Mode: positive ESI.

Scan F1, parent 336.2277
336.227 = 999 <C18H30N3O3+ precursor>
234.126 = 32
220.062 = 34
206.117 = 921 <C12H16NO2+>
149.059 = 108 <C9H9O2+>
121.065 = 37 <C8H9O+>
120.081 = 85 <C8H10N+>
114.091 = 76 <C6H12NO+>
110.071 = 30
107.049 = 698 <C7H7O+>
100.075 = 148 <C5H10NO+>
86.096 = 112 <C5H12N+>
72.081 = 127 <C4H10N+>
70.065 = 58 <C4H8N+>
Best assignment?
Ion C18H30N3O3+, likely [M+H]+ of C18H29N3O3; structure open. Likely class: Phenols. Elutes at 198 s.
Candidates for C18H29N3O3 [M+H]+, with the chance of each: CC(=O)NCCCCNCCCNC(=O)CCc1ccc(O)cc1 (in silico): 0.20; CC(=O)NCCCNCCCCNC(=O)CCc1ccc(O)cc1 (in silico): 0.03; none of these: 0.77

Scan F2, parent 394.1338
376.123 = 646 <C15H22NO10+ loss of H2O>
358.112 = 554 <C15H20NO9+ loss of 2 H2O>
316.103 = 317 <C13H18NO8+ loss of C2H6O3>
238.071 = 291
196.060 = 431 <C9H10NO4+>
182.044 = 287 <C8H8NO4+>
179.034 = 999 <C9H7O4+>
178.050 = 583 <C9H8NO3+>
151.039 = 449 <C8H7O3+>
150.055 = 456 <C8H8NO2+>
136.039 = 252 <C7H6NO2+>
134.060 = 200 <C8H8NO+>
122.060 = 275 <C7H8NO+>
60.044 = 259 <C2H6NO+>
What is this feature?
Composition C15H24NO11+; not identified further. Elutes at 197 s.

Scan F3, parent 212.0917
212.091 = 525 <C10H14NO4+ precursor>
184.097 = 999 <C9H14NO3+ loss of CO>
166.086 = 66 <C9H12NO2+ loss of CH2O2>
166.061 = 48
138.091 = 62 <C8H12NO+ loss of C2H2O3>
124.075 = 52 <C7H10NO+ loss of C3H4O3>
116.070 = 66 <C5H10NO2+ loss of C5H4O2>
114.055 = 141 <C5H8NO2+ loss of C5H6O2>
89.060 = 74 <C4H9O2+>
82.065 = 48 <C5H8N+>
70.065 = 411 <C4H8N+>
70.062 = 55
Which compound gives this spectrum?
Composition C10H14NO4+; not identified further. Elutes at 196 s.

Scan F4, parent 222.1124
222.112 = 999 <C12H16NO3+ precursor>
178.123 = 207 <C11H16NO+ loss of CO2>
163.039 = 234 <C9H7O3+ loss of C3H9N>
150.863 = 30
135.044 = 290 <C8H7O2+ loss of C4H9NO>
119.049 = 385 <C8H7O+>
118.041 = 121 <C8H6O+•>
107.049 = 89 <C7H7O+>
91.067 = 57
90.046 = 35
60.081 = 37 <C3H10N+>
59.073 = 82
58.065 = 449 <C3H8N+>
50.033 = 27
Best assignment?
Composition C12H16NO3+; not identified further. Elutes at 191 s.

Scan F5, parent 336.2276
336.227 = 881 <C18H30N3O3+ precursor>
276.135 = 66
258.122 = 55
206.117 = 999 <C12H16NO2+>
149.058 = 46
120.081 = 53 <C8H10N+>
116.071 = 62 <C5H10NO2+>
114.091 = 87 <C6H12NO+>
112.112 = 45 <C7H14N+>
107.049 = 841 <C7H7O+>
100.075 = 61 <C5H10NO+>
84.081 = 47 <C5H10N+>
72.081 = 109 <C4H10N+>
70.065 = 101 <C4H8N+>
Best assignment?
Ion C18H30N3O3+, likely [M+H]+ of C18H29N3O3; structure open. Likely class: Phenols. Elutes at 194 s.
Candidates for C18H29N3O3 [M+H]+, with the chance of each: CC(=O)NCCCCNCCCNC(=O)CCc1ccc(O)cc1 (in silico): 0.20; CC(=O)NCCCNCCCCNC(=O)CCc1ccc(O)cc1 (in silico): 0.03; none of these: 0.77

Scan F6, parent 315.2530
259.189 = 476 <C14H27O4+ from *OC(=O)CCCCCCCCC(=O)OCCCC>
203.128 = 999 <C10H19O4+>
139.112 = 523 <C9H15O+>
121.101 = 482 <C9H13+>
97.101 = 225 <C7H13+>
97.064 = 178 <C6H9O+>
95.085 = 152 <C7H11+>
93.070 = 259 <C7H9+>
84.081 = 174
81.070 = 289 <C6H9+>
79.054 = 169 <C6H7+>
70.065 = 285
69.070 = 447 <C5H9+>
55.054 = 157 <C4H7+>
Best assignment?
Level 2: Dibutyl sebacate | C18H34O4 | [M+H]+ | CCCCOC(=O)CCCCCCCCC(=O)OCCCC. Elutes at 195 s.

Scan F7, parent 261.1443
261.144 = 206 <C11H21N2O5+ precursor>
244.117 = 101 <C11H18NO5+ loss of NH3>
198.112 = 125 <C10H16NO3+ loss of CH5NO2>
170.117 = 34 <C9H16NO2+ loss of C2H5NO3>
132.102 = 488 <C6H14NO2+>
130.050 = 118 <C5H8NO3+>
86.096 = 999 <C5H12N+>
84.044 = 568 <C4H6NO+>
69.070 = 85
Which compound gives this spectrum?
Neutral formula C11H20N2O5 ([M+H]+); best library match gamma-Glutamylleucine, SMILES CC(C)CC(NC(=O)CCC(N)C(=O)O)C(=O)O. Stereochemistry is not determined. Belongs to Carboxylic acids and derivatives. Elutes at 190 s.

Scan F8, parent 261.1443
261.144 = 211 <C11H21N2O5+ precursor>
244.117 = 104 <C11H18NO5+ loss of NH3>
198.112 = 115 <C10H16NO3+ loss of CH5NO2>
170.117 = 36 <C9H16NO2+ loss of C2H5NO3>
132.102 = 523 <C6H14NO2+>
130.050 = 132 <C5H8NO3+>
86.096 = 999 <C5H12N+>
84.044 = 594 <C4H6NO+>
69.070 = 74
Which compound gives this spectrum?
Level 2: gamma-Glutamylleucine | C11H20N2O5 | [M+H]+ | N(C(=O)CCC(N)C(=O)O)C(CC(C)C)C(=O)O Regioisomers cannot be ruled out by MS2. Compound class: Organic acids and derivatives / Carboxylic acids and derivatives. Elutes at 197 s.

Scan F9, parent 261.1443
261.144 = 230 <C11H21N2O5+ precursor>
244.118 = 109 <C11H18NO5+ loss of NH3>
198.112 = 131 <C10H16NO3+ loss of CH5NO2>
132.102 = 525 <C6H14NO2+>
130.050 = 109 <C5H8NO3+>
86.096 = 999 <C5H12N+>
84.044 = 598 <C4H6NO+>
69.070 = 81
What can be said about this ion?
Level 2: gamma-Glutamylleucine | C11H20N2O5 | [M+H]+ | CC(C)CC(NC(=O)CCC(N)C(=O)O)C(=O)O A positional isomer or stereoisomer could give the same spectrum. Belongs to Carboxylic acids and derivatives. Elutes at 193 s.

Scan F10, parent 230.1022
230.101 = 37 <C10H16NO5+ precursor>
212.091 = 180 <C10H14NO4+ loss of H2O>
184.097 = 209 <C9H14NO3+ loss of CH2O2>
117.074 = 158
116.070 = 999 <C5H10NO2+>
87.100 = 147
87.044 = 38
86.096 = 790 <C5H12N+>
71.068 = 31
70.065 = 416 <C4H8N+>
69.070 = 57 <C5H9+>
Identity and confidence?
Ion C10H16NO5+, likely [M+H]+ of C10H15NO5; structure open. Likely class: Carboxylic acids and derivatives. Elutes at 196 s.
Candidates for C10H15NO5 [M+H]+, with the chance of each: 1-(4-carboxybutanoyl)pyrrolidine-2-carboxylic acid, O=C(O)CCCC(=O)N1CCCC1C(=O)O: 0.16; CC(CC(=O)O)C(=O)N1CCCC1C(=O)O: 0.16; 1-[(3R)-3-carboxybutanoyl]pyrrolidine-2-carboxylic acid, CC(CC(=O)N1CCCC1C(=O)O)C(=O)O: 0.16; none of these: 0.52

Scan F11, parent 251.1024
251.102 = 999 <C12H15N2O4+ precursor>
233.092 = 624 <C12H13N2O3+ loss of H2O>
208.968 = 55
207.076 = 424 <C10H11N2O3+ loss of C2H4O>
205.097 = 243 <C11H13N2O2+ loss of CH2O2>
189.066 = 135 <C10H9N2O2+ loss of C2H6O2>
175.086 = 57 <C10H11N2O+ loss of C2H4O3>
163.086 = 166 <C9H11N2O+ loss of C3H4O3>
161.071 = 117 <C9H9N2O+ loss of C3H6O3>
147.091 = 75 <C9H11N2+>
133.076 = 133 <C8H9N2+>
123.044 = 51 <C7H7O2+>
106.065 = 51 <C7H8N+>
91.062 = 58
What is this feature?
Composition C12H15N2O4+; not identified further. Elutes at 198 s.

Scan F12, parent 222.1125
222.112 = 999 <C12H16NO3+ precursor>
209.856 = 42
204.065 = 38
178.122 = 296 <C11H16NO+ loss of CO2>
163.039 = 298 <C9H7O3+ loss of C3H9N>
146.060 = 36 <C9H8NO+ loss of C3H8O2>
135.044 = 351 <C8H7O2+ loss of C4H9NO>
119.049 = 503 <C8H7O+>
118.041 = 99 <C8H6O+•>
107.049 = 93 <C7H7O+>
89.009 = 34
60.081 = 41 <C3H10N+>
59.073 = 94
58.065 = 536 <C3H8N+>
Which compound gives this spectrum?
Composition C12H16NO3+; not identified further. Elutes at 195 s.

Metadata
Organism: Mus musculus
Acquired on: Q Exactive
Genotype: wild type
Extract: 70% methanol
Material: feces
Title: BAAT knockout mouse metabolome
